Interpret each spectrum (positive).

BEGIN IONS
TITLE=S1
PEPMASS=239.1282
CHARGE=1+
83.086 100 C6H11+
93.070 20 C7H9+
95.049 17 C6H7O+
105.034 14 C7H5O+
107.086 60 C8H11+
109.101 39 C8H13+
111.080 59 C7H11O+
113.023 25 C5H5O3+
123.117 15 C9H15+
125.096 38 C8H13O+
127.112 19 C8H15O+
133.101 18
151.112 22 C10H15O+ (loss of C3H4O3)
153.091 31 C9H13O2+ (loss of C4H6O2)
161.096 18 C11H13O+ (loss of C2H6O3)
163.075 20 C10H11O2+ (loss of C3H8O2)
169.122 14 C10H17O2+ (loss of C3H2O2)
179.107 46 C11H15O2+ (loss of C2H4O2)
181.086 47 C10H13O3+ (loss of C3H6O)
197.117 54 C11H17O3+ (loss of C2H2O)
207.194 17
239.128 65 precursor
END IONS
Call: C13H19O4+; most likely C13H18O4 as [M+H]+. No structure assigned. RT = 7.4 min

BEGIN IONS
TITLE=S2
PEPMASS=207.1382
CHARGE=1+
95.049 17 C6H7O+
95.086 2
105.070 2
107.086 4 C8H11+
109.065 13 C7H9O+ (loss of C6H10O)
111.080 12 C7H11O+ (loss of C6H8O)
119.086 4 C9H11+ (loss of C4H8O2)
121.101 2
123.080 6
133.101 2
137.060 2
147.080 2
147.117 6 C11H15+ (loss of C2H4O2)
149.096 6 C10H13O+ (loss of C3H6O)
151.075 72 C9H11O2+ (loss of C4H8)
161.133 3
165.091 2
165.127 14 C11H17O+ (loss of C2H2O)
171.117 3
179.143 2
189.127 12 C13H17O+ (loss of H2O)
207.138 100 precursor
END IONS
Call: Ion formula C13H19O2+; adduct and structure open. RT = 7.4 min

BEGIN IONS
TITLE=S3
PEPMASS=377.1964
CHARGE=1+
81.070 24 C6H9+
93.070 27 C7H9+
95.086 25 C7H11+
107.086 32 C8H11+
109.065 33 C7H9O+
109.101 26 C8H13+
119.086 28 C9H11+
121.101 24
123.081 24
135.081 22 C9H11O+
145.101 26 C11H13+
159.117 27 C12H15+
161.096 22 C11H13O+
217.122 27 C14H17O2+
229.123 22 C15H17O2+
303.051 28
313.180 31 C20H25O3+ (loss of CH2O2 + H2O)
331.154 22 C19H23O5+ (loss of C2H6O)
341.175 42 C21H25O4+ (loss of 2 H2O)
359.148 23
359.186 72 C21H27O5+ (loss of H2O)
377.195 100 precursor
END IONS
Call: Ion formula C21H29O6+; adduct and structure open. RT = 7.4 min

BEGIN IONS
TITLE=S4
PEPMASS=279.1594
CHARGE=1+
81.070 10 C6H9+
93.070 11 C7H9+
95.086 10 C7H11+
107.086 13 C8H11+
109.065 10 C7H9O+
119.086 10 C9H11+
121.101 10
133.101 11
135.080 12 C9H11O+
145.101 15 C11H13+
149.096 12 C10H13O+
153.055 22 C8H9O3+
159.117 12 C12H15+
173.133 12 C13H17+
187.112 9 C13H15O+ (loss of C3H8O3)
201.127 11 C14H17O+ (loss of C2H6O3)
219.138 16 C14H19O2+ (loss of C2H4O2)
233.154 14 C15H21O2+ (loss of CH2O2)
237.148 24 C14H21O3+ (loss of C2H2O)
243.138 11 C16H19O2+ (loss of 2 H2O)
261.149 24 C16H21O3+ (loss of H2O)
279.159 100 precursor
END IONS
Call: C16H23O4+; most likely C16H22O4 as [M+H]+. No structure assigned. RT = 7.5 min

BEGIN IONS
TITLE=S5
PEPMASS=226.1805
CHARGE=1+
79.054 1
81.070 4 C6H9+
83.086 2 C6H11+
93.070 1
95.086 2 C7H11+
106.065 1
107.086 1
109.065 8 C7H9O+
110.097 4 C7H12N+
111.044 2
123.080 1
137.132 1
138.091 4 C8H12NO+ (loss of C5H12O)
163.112 1
165.127 2
167.086 4
180.175 14 C12H22N+ (loss of CH2O2)
181.122 4 C11H17O2+ (loss of C2H7N)
198.185 3 C12H24NO+ (loss of CO)
208.142 3
208.170 46 C13H22NO+ (loss of H2O)
226.180 100 precursor
END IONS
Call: C13H24NO2+; most likely C13H23NO2 as [M+H]+. No structure assigned. RT = 7.5 min

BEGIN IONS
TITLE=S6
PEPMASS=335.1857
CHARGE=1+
81.070 35 C6H9+
93.070 37 C7H9+
95.085 43 C7H11+
105.070 37 C8H9+
107.086 50 C8H11+
109.065 36 C7H9O+
109.101 42 C8H13+
119.085 41 C9H11+
121.101 43
123.080 35
133.101 70
145.101 39 C11H13+
149.060 39 C9H9O2+
149.096 35 C10H13O+
159.117 38 C12H15+
173.132 84 C13H17+
271.169 36 C18H23O2+ (loss of CH2O2 + H2O)
299.164 37 C19H23O3+ (loss of 2 H2O)
299.201 44
317.175 71 C19H25O4+ (loss of H2O)
317.211 50
335.184 100 precursor
END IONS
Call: Ion formula C19H27O5+; adduct and structure open. RT = 7.5 min

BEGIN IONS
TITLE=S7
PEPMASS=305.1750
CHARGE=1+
93.070 13 C7H9+
95.086 22 C7H11+
107.086 17 C8H11+
109.065 16 C7H9O+
109.101 17 C8H13+
119.085 14 C9H11+
135.080 14 C9H11O+
145.101 13 C11H13+
151.075 15 C9H11O2+
157.101 13 C12H13+
159.117 14 C12H15+
161.096 14 C11H13O+
187.112 15 C13H15O+
203.106 13 C13H15O2+
227.143 15 C16H19O+ (loss of C2H6O3)
241.159 13 C17H21O+ (loss of CH2O2 + H2O)
245.153 24 C16H21O2+ (loss of C2H4O2)
259.169 14 C17H23O2+ (loss of CH2O2)
263.164 16 C16H23O3+ (loss of C2H2O)
269.154 14 C18H21O2+ (loss of 2 H2O)
287.164 47 C18H23O3+ (loss of H2O)
305.175 100 precursor
END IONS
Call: Ion formula C18H25O4+; adduct and structure open. RT = 7.5 min

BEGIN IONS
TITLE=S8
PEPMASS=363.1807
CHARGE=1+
81.070 28 C6H9+
93.070 30 C7H9+
95.085 37 C7H11+
107.085 30 C8H11+
109.065 29 C7H9O+
109.101 30 C8H13+
119.085 27 C9H11+
123.080 31
133.101 27
135.080 31 C9H11O+
145.101 30 C11H13+
149.096 26 C10H13O+
161.096 28 C11H13O+
257.154 28 C17H21O2+
271.169 29 C18H23O2+ (loss of C2H4O4)
285.149 32 C18H21O3+ (loss of C2H6O3)
299.164 49 C19H23O3+ (loss of CH2O2 + H2O)
317.175 47 C19H25O4+ (loss of CH2O2)
327.159 44 C20H23O4+ (loss of 2 H2O)
345.170 77 C20H25O5+ (loss of H2O)
345.207 27
363.179 100 precursor
END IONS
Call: Ion formula C20H27O6+; adduct and structure open. RT = 7.5 min

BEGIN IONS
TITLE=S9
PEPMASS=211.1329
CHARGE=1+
81.070 7 C6H9+
85.065 7 C5H9O+
93.070 9 C7H9+
95.086 17 C7H11+
99.044 11 C5H7O2+
105.070 12 C8H9+
107.086 28 C8H11+
109.065 10 C7H9O+
109.101 12 C8H13+
119.086 8 C9H11+ (loss of C3H8O3)
121.065 39 C8H9O+ (loss of C4H10O2)
121.101 100
123.080 10
123.117 34 C9H15+ (loss of C3H4O3)
133.101 49
137.096 6 C9H13O+ (loss of C3H6O2)
151.112 62 C10H15O+ (loss of C2H4O2)
161.096 24 C11H13O+ (loss of CH6O2)
175.112 9 C12H15O+ (loss of 2 H2O)
179.107 16 C11H15O2+ (loss of CH4O)
193.122 14 C12H17O2+ (loss of H2O)
211.133 9 precursor
END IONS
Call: C12H19O3+; most likely C12H18O3 as [M+H]+. No structure assigned. RT = 7.5 min

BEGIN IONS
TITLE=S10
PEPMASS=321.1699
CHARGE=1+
81.070 36 C6H9+
93.070 36 C7H9+
95.086 44 C7H11+
105.070 29 C8H9+
107.086 46 C8H11+
109.065 37 C7H9O+
109.101 50 C8H13+
119.086 35 C9H11+
121.101 39
133.101 29
135.080 32 C9H11O+
145.101 34 C11H13+
159.117 33 C12H15+
161.096 32 C11H13O+
235.133 44 C14H19O3+ (loss of C4H6O2)
257.154 33 C17H21O2+ (loss of CH2O2 + H2O)
261.148 29 C16H21O3+ (loss of C2H4O2)
275.164 41 C17H23O3+ (loss of CH2O2)
285.148 35 C18H21O3+ (loss of 2 H2O)
303.159 71 C18H23O4+ (loss of H2O)
303.195 37
321.168 100 precursor
END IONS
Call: Ion formula C18H25O5+; adduct and structure open. RT = 7.5 min

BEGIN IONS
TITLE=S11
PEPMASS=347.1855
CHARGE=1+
81.070 11 C6H9+
95.085 13 C7H11+
107.086 15 C8H11+
109.065 10 C7H9O+
109.101 10 C8H13+
119.085 12 C9H11+
123.080 10
133.101 11
135.080 10 C9H11O+
145.101 11 C11H13+
149.096 10 C10H13O+
159.117 10 C12H15+
161.096 10 C11H13O+
241.159 11 C17H21O+
283.169 19 C19H23O2+ (loss of CH2O2 + H2O)
287.164 13 C18H23O3+ (loss of C2H4O2)
301.144 11 C18H21O4+ (loss of C2H6O)
301.180 20 C19H25O3+ (loss of CH2O2)
311.164 17 C20H23O3+ (loss of 2 H2O)
329.138 13
329.175 39 C20H25O4+ (loss of H2O)
347.184 100 precursor
END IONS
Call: Ion formula C20H27O5+; adduct and structure open. RT = 7.5 min

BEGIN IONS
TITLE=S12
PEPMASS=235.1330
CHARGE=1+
93.070 18 C7H9+
105.070 28 C8H9+
107.086 22 C8H11+
109.028 26 C6H5O2+
119.086 32 C9H11+
133.101 29
135.080 20 C9H11O+
147.117 32 C11H15+ (loss of C3H4O3)
151.075 19 C9H11O2+ (loss of C5H8O)
159.117 19 C12H15+ (loss of C2H4O3)
161.096 19 C11H13O+ (loss of C3H6O2)
161.132 24 C12H17+ (loss of C2H2O3)
165.091 50 C10H13O2+ (loss of C4H6O)
171.117 23 C13H15+ (loss of CH2O2 + H2O)
175.075 26 C11H11O2+ (loss of C3H8O)
175.112 48 C12H15O+ (loss of C2H4O2)
179.070 60 C10H11O3+ (loss of C4H8)
189.127 41 C13H17O+ (loss of CH2O2)
193.122 62 C12H17O2+ (loss of C2H2O)
217.123 61 C14H17O2+ (loss of H2O)
217.158 23
235.133 100 precursor
END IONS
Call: Ion formula C14H19O3+; adduct and structure open. RT = 7.5 min

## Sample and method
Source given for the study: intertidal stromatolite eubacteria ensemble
MS platform: Q Exactive
Preparation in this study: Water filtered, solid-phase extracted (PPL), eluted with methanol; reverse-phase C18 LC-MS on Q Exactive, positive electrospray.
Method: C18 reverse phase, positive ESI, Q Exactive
Setting: stromatolite barrage pool
Material: pool water (dissolved organic matter)
Site: S6
Study: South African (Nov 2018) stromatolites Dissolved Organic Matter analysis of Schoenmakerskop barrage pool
